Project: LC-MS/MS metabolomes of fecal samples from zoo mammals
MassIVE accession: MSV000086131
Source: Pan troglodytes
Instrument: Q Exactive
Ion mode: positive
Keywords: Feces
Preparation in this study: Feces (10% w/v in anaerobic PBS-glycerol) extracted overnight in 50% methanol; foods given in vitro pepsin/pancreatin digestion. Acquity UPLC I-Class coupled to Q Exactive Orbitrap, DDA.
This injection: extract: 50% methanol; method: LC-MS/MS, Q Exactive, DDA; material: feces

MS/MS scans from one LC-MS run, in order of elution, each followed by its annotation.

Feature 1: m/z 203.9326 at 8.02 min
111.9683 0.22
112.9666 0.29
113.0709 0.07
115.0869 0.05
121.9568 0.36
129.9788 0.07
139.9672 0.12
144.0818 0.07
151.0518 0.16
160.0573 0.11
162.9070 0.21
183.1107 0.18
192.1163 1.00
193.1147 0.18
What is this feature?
Not annotated.

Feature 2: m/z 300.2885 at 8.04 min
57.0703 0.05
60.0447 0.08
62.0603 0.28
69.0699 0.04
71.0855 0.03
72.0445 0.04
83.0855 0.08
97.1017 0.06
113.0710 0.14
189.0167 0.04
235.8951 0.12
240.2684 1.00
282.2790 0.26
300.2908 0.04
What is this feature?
Fragments: 282.2790 C18H36NO+, 240.2684 C16H34N+, 62.0603 C2H8NO+. Ion C18H38NO2+, likely [M+H]+ of C18H37NO2; structure open. Estimated probability 0.95.

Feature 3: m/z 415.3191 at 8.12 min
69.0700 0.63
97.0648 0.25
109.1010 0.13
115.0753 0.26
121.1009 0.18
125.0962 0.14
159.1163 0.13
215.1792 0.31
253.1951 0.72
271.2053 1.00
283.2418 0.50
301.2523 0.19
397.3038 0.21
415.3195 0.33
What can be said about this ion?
Fragment formulas: 271.2053 C19H27O+, 253.1951 C19H25+, 69.0700 C5H9+. The ion is C27H43O3+. Estimated probability 1.00.
Possible structures for C27H42O3 [M+H]+ (probability): Smilagenone, CC1CCC2(OC1)OC1CC3C4CCC5CC(=O)CCC5(C)C4CCC3(C)C1C2C: 0.22 | CC1CCC2(OC1)OC1C(=O)C3C4CCC5CCCCC5(C)C4CCC3(C)C1C2C: 0.04 | something else: 0.74

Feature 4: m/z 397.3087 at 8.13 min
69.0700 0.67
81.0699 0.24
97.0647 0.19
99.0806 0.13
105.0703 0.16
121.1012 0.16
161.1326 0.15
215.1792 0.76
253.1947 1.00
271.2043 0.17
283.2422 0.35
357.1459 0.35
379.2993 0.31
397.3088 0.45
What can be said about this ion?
The ion is C27H41O2+. Estimated probability 1.00.

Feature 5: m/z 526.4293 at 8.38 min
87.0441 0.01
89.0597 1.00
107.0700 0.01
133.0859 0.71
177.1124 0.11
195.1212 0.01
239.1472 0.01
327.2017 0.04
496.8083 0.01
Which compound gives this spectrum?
Ion C27H60NO8+, likely [M+NH4]+ of C27H56O8; structure open. Class: Organooxygen compounds. Estimated probability 0.98.
Possible structures for C27H56O8 [M+NH4]+ (probability): CCCCCCCCCCCCCOCCOCCOCCOCCOCCOCCOCCO: 0.19 | CCCCCCCCCCCC(C)OCCOCCOCCOCCOCCOCCOCCO (in silico): 0.10 | something else: 0.71
